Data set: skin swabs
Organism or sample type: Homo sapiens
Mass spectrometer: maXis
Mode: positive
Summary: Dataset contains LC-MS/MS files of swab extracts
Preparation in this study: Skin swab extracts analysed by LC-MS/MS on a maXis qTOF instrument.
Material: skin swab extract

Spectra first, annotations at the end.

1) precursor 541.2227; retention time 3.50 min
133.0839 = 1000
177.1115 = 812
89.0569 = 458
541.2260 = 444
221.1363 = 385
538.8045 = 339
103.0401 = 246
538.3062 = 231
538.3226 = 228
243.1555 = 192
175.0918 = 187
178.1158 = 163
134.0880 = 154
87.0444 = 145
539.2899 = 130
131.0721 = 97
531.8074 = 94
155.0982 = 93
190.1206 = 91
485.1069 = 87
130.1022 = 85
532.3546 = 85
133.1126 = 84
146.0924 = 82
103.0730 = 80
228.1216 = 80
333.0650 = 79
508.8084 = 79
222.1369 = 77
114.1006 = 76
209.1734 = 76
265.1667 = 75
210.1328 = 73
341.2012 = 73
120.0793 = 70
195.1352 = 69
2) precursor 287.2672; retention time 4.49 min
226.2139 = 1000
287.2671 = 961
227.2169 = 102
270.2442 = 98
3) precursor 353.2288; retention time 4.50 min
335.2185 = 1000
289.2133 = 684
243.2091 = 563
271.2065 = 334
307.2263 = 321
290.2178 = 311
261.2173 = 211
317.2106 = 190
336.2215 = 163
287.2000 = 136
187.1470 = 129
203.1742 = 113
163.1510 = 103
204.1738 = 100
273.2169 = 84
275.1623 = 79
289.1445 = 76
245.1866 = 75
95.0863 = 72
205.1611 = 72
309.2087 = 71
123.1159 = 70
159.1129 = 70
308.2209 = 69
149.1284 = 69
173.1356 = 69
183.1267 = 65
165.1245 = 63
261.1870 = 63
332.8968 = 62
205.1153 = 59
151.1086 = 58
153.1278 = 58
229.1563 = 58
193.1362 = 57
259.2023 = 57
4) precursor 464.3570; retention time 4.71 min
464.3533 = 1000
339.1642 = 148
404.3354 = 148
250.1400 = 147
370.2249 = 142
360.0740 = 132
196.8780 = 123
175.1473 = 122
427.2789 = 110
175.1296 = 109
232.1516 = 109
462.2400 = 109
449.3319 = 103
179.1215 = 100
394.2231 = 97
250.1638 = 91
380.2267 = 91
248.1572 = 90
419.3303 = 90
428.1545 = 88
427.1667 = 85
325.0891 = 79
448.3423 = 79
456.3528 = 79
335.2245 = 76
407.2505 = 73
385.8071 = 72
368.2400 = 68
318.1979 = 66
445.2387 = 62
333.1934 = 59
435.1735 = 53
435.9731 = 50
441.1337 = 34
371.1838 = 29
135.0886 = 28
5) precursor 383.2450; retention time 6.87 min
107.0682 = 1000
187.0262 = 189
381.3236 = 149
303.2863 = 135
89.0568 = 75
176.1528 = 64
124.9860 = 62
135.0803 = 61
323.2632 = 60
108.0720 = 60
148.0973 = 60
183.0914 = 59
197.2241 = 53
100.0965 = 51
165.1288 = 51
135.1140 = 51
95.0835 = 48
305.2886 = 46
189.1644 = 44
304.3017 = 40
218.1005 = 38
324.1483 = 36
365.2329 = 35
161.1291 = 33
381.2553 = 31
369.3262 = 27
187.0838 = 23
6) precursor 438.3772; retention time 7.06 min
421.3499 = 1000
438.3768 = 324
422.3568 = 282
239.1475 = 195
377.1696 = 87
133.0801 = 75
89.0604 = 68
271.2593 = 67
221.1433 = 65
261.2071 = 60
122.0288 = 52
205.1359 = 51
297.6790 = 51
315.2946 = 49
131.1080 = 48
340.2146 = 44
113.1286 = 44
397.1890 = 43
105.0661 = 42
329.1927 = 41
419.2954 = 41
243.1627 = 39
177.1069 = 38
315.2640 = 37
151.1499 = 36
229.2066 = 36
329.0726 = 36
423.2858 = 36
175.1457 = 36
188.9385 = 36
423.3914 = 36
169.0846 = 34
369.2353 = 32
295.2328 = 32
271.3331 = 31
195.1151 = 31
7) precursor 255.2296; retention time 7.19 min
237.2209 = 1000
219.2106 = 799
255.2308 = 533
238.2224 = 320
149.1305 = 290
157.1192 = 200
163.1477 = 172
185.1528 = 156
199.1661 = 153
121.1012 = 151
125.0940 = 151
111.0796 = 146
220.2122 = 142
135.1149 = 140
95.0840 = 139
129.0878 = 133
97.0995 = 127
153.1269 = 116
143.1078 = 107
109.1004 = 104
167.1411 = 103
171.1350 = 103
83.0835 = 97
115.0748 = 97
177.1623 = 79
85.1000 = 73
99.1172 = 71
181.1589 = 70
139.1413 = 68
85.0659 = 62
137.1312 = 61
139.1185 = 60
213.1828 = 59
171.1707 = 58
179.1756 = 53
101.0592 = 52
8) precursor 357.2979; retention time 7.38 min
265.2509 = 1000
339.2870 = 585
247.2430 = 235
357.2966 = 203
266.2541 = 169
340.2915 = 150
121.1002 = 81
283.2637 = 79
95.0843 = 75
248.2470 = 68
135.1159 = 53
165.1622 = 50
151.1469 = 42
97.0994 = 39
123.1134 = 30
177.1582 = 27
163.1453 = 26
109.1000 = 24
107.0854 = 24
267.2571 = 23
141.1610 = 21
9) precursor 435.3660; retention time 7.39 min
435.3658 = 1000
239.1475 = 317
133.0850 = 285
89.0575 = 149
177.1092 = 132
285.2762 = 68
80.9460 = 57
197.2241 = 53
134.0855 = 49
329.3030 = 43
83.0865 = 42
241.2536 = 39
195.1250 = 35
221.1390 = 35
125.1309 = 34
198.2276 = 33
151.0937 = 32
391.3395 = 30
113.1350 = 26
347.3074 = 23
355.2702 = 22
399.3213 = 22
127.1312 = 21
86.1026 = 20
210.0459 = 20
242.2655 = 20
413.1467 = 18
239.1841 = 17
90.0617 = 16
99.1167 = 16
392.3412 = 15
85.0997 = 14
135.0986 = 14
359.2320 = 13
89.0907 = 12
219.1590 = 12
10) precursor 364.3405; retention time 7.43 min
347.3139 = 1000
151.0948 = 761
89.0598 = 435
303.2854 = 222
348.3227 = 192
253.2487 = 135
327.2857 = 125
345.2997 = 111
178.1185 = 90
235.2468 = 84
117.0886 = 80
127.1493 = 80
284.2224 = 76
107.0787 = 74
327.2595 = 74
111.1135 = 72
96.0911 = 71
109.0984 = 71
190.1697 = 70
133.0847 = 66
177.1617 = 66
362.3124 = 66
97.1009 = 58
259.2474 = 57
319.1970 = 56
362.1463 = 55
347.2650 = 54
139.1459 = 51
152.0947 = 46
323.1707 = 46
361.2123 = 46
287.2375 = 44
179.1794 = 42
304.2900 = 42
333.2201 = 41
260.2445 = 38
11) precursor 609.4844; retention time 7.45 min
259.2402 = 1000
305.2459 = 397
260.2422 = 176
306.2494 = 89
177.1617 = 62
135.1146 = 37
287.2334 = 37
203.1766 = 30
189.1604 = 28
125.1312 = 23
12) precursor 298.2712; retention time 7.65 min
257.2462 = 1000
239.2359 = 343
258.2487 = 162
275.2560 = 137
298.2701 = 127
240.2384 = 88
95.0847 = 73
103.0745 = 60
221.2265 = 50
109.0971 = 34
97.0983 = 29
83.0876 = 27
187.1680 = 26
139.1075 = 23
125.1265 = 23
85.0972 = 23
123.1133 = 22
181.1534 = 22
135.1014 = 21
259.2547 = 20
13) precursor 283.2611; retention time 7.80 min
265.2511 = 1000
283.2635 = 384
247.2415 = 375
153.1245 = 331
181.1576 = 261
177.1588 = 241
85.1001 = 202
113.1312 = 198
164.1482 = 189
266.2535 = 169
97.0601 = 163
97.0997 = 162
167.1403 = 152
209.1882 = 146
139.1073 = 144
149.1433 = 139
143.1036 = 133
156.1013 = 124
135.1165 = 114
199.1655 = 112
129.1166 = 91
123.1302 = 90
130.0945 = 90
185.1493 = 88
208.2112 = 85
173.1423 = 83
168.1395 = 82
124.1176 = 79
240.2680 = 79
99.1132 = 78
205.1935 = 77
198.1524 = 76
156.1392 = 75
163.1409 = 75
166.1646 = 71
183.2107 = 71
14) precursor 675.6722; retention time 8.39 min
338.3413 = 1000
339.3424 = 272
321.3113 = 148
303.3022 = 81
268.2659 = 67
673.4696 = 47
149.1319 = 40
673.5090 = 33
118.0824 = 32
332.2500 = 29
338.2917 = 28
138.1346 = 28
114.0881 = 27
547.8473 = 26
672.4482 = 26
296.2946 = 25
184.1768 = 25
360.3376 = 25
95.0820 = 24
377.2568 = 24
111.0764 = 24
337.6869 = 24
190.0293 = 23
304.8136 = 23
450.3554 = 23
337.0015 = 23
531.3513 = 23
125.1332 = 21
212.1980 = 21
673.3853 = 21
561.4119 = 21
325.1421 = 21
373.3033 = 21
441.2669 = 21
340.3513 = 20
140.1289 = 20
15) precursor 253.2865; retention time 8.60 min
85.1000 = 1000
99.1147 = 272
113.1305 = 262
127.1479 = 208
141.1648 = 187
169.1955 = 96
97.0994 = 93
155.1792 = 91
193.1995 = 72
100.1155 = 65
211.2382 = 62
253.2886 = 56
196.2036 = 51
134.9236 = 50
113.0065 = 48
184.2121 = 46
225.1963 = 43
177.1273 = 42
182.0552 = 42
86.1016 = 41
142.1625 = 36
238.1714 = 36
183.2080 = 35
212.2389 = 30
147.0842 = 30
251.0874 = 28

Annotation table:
1 (541.2227): Likely formula C24H38O12 ([M+Na]+, ion C24H38NaO12+). Likely class: Benzene and substituted derivatives. Another ion of the same compound would help confirm this.
Peak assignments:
m/z 541.2260 precursor
m/z 265.1667 C12H25O6+
m/z 243.1555 C11H24NaO4+
m/z 221.1363 C10H21O5+
m/z 195.1352 C10H20NaO2+
m/z 177.1115 C8H17O4+
m/z 133.0839 C6H13O3+
m/z 103.0401 C4H7O3+
m/z 87.0444 C4H7O2+
2 (287.2672): Likely formula C16H34N2O2 ([M+H]+, ion C16H35N2O2+).
Peak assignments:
m/z 287.2671 precursor
m/z 270.2442 C16H32NO2+
m/z 226.2139 C14H28NO+
Structure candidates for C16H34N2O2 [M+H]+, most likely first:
N-[2-(2-hydroxyethylamino)ethyl]dodecanamide, CCCCCCCCCCCC(=O)NCCNCCO (0.47)
N-(2-aminoethyl)-N-(2-hydroxyethyl)dodecanamide, CCCCCCCCCCCC(=O)N(CCN)CCO (0.05)
none of these (0.48)
3 (353.2288): Likely formula C20H32O5 ([M+H]+, ion C20H33O5+).
Peak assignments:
m/z 335.2185 C20H31O4+
m/z 317.2106 C20H29O3+
m/z 309.2087 C18H29O4+
m/z 307.2263 C19H31O3+
m/z 289.2133 C19H29O2+
m/z 287.2000 C19H27O2+
m/z 275.1623 C17H23O3+
m/z 271.2065 C19H27O+
m/z 261.1870 C17H25O2+
m/z 259.2023 C18H27O+
m/z 243.2091 C18H27+
m/z 187.1470 C14H19+
m/z 153.1278 C10H17O+
m/z 123.1159 C9H15+
m/z 95.0863 C7H11+
4 (464.3570): Unknown.
5 (383.2450): No annotation.
6 (438.3772): Ion formula C23H52NO6+; adduct and structure open. Another ion of the same compound would help confirm this.
Peak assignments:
m/z 438.3768 precursor
m/z 421.3499 C23H49O6+
m/z 239.1475 C10H23O6+
m/z 131.1080 C7H15O2+
7 (255.2296): Ion formula C16H31O2+; adduct and structure open. Likely class: Lactones.
Peak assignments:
m/z 255.2308 precursor
m/z 237.2209 C16H29O+
m/z 219.2106 C16H27+
m/z 213.1828 C13H25O2+
m/z 185.1528 C11H21O2+
m/z 181.1589 C12H21O+
m/z 177.1623 C13H21+
m/z 167.1411 C11H19O+
m/z 153.1269 C10H17O+
m/z 143.1078 C8H15O2+
m/z 137.1312 C10H17+
m/z 135.1149 C10H15+
m/z 121.1012 C9H13+
m/z 115.0748 C6H11O2+
m/z 111.0796 C7H11O+
m/z 109.1004 C8H13+
m/z 101.0592 C5H9O2+
m/z 99.1172 C7H15+
m/z 97.0995 C7H13+
m/z 95.0840 C7H11+
m/z 85.1000 C6H13+
m/z 85.0659 C5H9O+
Structure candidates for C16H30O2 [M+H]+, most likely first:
5-hexadecanolide, CCCCCCCCCCCC1CCCC(=O)O1 (0.16)
5-Dodecyldihydro-2(3H)-furanone, CCCCCCCCCCCCC1CCC(=O)O1 (0.04)
none of these (0.80)
8 (357.2979): Level 3: C21H40O4 | [M+H]+ | MG 18:1 or isomer. The chain is known only by its carbons and double bonds. (monoacylglycerol).
Peak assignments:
m/z 357.2966 precursor
m/z 339.2870 C21H39O3+
m/z 283.2637 C18H35O2+
m/z 265.2509 C18H33O+
m/z 247.2430 C18H31+
m/z 165.1622 C12H21+
m/z 151.1469 C11H19+
m/z 135.1159 C10H15+
m/z 121.1002 C9H13+
m/z 109.1000 C8H13+
m/z 107.0854 C8H11+
m/z 97.0994 C7H13+
m/z 95.0843 C7H11+
9 (435.3660): Likely formula C24H50O6 ([M+H]+, ion C24H51O6+). Likely class: Organooxygen compounds.
Peak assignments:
m/z 391.3395 C22H47O5+
m/z 329.3030 C20H41O3+
m/z 285.2762 C18H37O2+
m/z 241.2536 C16H33O+
m/z 239.1475 C10H23O6+
m/z 197.2241 C14H29+
m/z 125.1309 C9H17+
m/z 99.1167 C7H15+
m/z 85.0997 C6H13+
m/z 83.0865 C6H11+
Structure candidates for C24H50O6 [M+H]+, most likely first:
CCCCCCCCCCCCCCOCCOCCOCCOCCOCCO (0.47)
none of these (0.53)
10 (364.3405): Ion formula C20H46NO4+; adduct and structure open. Another ion of the same compound would help confirm this.
Peak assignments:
m/z 347.3139 C20H43O4+
m/z 303.2854 C18H39O3+
m/z 179.1794 C13H23+
m/z 177.1617 C13H21+
m/z 151.0948 C6H15O4+
m/z 127.1493 C9H19+
m/z 97.1009 C7H13+
11 (609.4844): Ion formula C40H65O4+; adduct and structure open.
Peak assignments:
m/z 305.2459 C20H33O2+
m/z 259.2402 C19H31+
m/z 177.1617 C13H21+
Structure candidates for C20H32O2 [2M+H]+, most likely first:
8(14)-Abietenic acid, CC(C)C1C=C2CCC3C(C)(C(=O)O)CCCC3(C)C2CC1 (0.30)
Dihydroisopimaric acid, CCC1(C)CCC2C(=CCC3C(C)(C(=O)O)CCCC23C)C1 (0.11)
CC(C)C1CCC2(C)C(CCC3C4(C)CCCC32OC4=O)C1 (0.07)
none of these (0.52)
12 (298.2712): Ion formula C18H36NO2+; adduct and structure open.
Peak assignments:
m/z 298.2701 precursor
m/z 257.2462 C16H33O2+
m/z 239.2359 C16H31O+
m/z 221.2265 C16H29+
m/z 103.0745 C5H11O2+
m/z 95.0847 C7H11+
13 (283.2611): Ion formula C18H35O2+; adduct and structure open.
Peak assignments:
m/z 283.2635 precursor
m/z 265.2511 C18H33O+
m/z 247.2415 C18H31+
m/z 209.1882 C14H25O+
m/z 205.1935 C15H25+
m/z 183.2107 C13H27+
m/z 181.1576 C12H21O+
m/z 135.1165 C10H15+
m/z 113.1312 C8H17+
m/z 97.0997 C7H13+
m/z 85.1001 C6H13+
14 (675.6722): Ion formula C44H87N2O2+; adduct and structure open. Likely class: Fatty Acyls.
Peak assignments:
m/z 338.3413 C22H44NO+
m/z 321.3113 C22H41O+
m/z 268.2659 C17H34NO+
m/z 149.1319 C11H17+
15 (253.2865): Ion formula C18H37+; adduct and structure open.
Peak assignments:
m/z 253.2886 precursor
m/z 169.1955 C12H25+
m/z 155.1792 C11H23+
m/z 141.1648 C10H21+
m/z 127.1479 C9H19+
m/z 113.1305 C8H17+
m/z 97.0994 C7H13+
m/z 85.1000 C6H13+
